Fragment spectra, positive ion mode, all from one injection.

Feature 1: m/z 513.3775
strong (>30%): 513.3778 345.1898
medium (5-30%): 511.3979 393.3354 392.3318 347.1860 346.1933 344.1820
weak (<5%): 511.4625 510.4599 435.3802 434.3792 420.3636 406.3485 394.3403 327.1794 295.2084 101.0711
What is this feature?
No annotation. Retention 35.5 min.

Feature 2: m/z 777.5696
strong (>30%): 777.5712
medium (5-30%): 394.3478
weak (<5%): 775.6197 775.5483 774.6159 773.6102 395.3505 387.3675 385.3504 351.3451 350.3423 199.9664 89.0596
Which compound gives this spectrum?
Unassigned. Retention 36.0 min.

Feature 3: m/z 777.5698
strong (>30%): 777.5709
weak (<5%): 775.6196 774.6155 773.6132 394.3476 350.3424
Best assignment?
No annotation. Retention 36.1 min.

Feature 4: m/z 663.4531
strong (>30%): 551.3293 [C34H48O4P+] 496.2697 495.2662 [C30H40O4P+]
medium (5-30%): 661.4651 608.3943 607.3922 [C38H56O4P+ (C4H8 lost)] 552.3329 439.2027 [C26H32O4P+]
weak (<5%): 663.4557 [C42H64O4P+ precursor] 661.5341 609.3973 553.3357 498.2763 497.2739 440.2069 384.1441 383.1421 [C22H24O4P+] 311.2944
Which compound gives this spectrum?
[M+H]+ of Tris(2,4-di-tert-butylphenyl)phosphate (C42H63O4P); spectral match. CC(C)(C)c1ccc(OP(=O)(Oc2ccc(C(C)(C)C)cc2C(C)(C)C)Oc2ccc(C(C)(C)C)cc2C(C)(C)C)c(C(C)(C)C)c1 Stereochemistry is not determined. Class: Organic acids and derivatives / Organic phosphoric acids and derivatives. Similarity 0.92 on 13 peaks. Retention 36.5 min.

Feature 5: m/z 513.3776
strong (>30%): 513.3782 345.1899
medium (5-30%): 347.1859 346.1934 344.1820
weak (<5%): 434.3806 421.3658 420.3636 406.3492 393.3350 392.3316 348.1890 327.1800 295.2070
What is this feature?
No confident match or formula. Retention 36.9 min.

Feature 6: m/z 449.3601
strong (>30%): 449.3608 [C26H50NaO4+ precursor]
medium (5-30%): 337.2357 [C18H34NaO4+] 149.0234
weak (<5%): 447.3773 447.3665 447.3457 447.2894 446.3818 411.4408 410.4367 409.3515 339.2414 338.2389 229.1987 226.2546 150.0279 85.1008 [C6H13+] 71.0859 [C5H11+]
Best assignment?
Likely formula C26H50O4 ([M+Na]+, ion C26H50NaO4+). Class: Fatty Acyls. Retention 37.4 min.
Possible structures for C26H50O4 [M+Na]+ (probability): bis(6-methylheptyl) decanedioate, CC(C)CCCCCOC(=O)CCCCCCCCC(=O)OCCCCCC(C)C (9%); bis (2ethylhexyl) sebacate, CCCCC(CC)COC(=O)CCCCCCCCC(=O)OCC(CC)CCCC (5%); Dioctyl sebacate, CCCCCCCCOC(=O)CCCCCCCCC(=O)OCCCCCCCC (5%); other (81%)

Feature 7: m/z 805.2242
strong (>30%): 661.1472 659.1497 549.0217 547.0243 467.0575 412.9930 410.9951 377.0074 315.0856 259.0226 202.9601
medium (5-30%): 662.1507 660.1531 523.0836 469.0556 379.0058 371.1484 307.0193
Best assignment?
No annotation. Retention 38.2 min.

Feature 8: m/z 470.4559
strong (>30%): 380.4260 [C26H54N+ (C3H6O3 lost)] 226.2533 [C15H32N+] 212.2379 [C14H30N+]
medium (5-30%): 382.4346 381.4288 318.2298 310.3477 [C21H44N+] 254.2852 [C17H36N+] 240.2699 [C16H34N+] 227.2570 213.2415 85.1013 [C6H13+] 71.0853 [C5H11+] 69.0700 [C5H9+] 58.0648 [C3H8N+]
weak (<5%): 324.3635 [C22H46N+] 198.2217 [C13H28N+] 83.0861
What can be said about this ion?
Ion formula C29H60NO3+; adduct and structure open. Retention 38.4 min.

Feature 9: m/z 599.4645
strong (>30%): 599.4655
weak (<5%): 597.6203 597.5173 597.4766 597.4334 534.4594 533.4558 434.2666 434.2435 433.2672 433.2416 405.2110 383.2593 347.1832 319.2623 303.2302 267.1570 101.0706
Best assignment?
No annotation. Retention 38.6 min.

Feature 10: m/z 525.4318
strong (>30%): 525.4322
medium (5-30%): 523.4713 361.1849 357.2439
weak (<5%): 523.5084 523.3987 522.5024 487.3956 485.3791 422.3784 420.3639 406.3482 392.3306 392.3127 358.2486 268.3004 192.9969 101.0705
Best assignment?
No annotation. Retention 38.7 min.

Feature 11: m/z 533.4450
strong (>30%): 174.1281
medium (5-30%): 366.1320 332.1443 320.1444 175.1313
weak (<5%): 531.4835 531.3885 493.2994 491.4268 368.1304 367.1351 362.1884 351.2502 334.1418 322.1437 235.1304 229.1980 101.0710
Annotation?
No annotation. Retention 38.7 min.

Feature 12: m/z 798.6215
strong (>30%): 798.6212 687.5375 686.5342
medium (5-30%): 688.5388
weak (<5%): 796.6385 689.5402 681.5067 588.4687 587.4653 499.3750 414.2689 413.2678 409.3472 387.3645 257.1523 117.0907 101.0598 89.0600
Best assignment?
No confident match or formula. Retention 38.8 min.

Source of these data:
Instrument: maXis
Preparation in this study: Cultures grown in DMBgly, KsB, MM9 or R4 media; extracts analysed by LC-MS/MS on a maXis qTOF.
Sample: medium: KsB; run type: medium control
Project: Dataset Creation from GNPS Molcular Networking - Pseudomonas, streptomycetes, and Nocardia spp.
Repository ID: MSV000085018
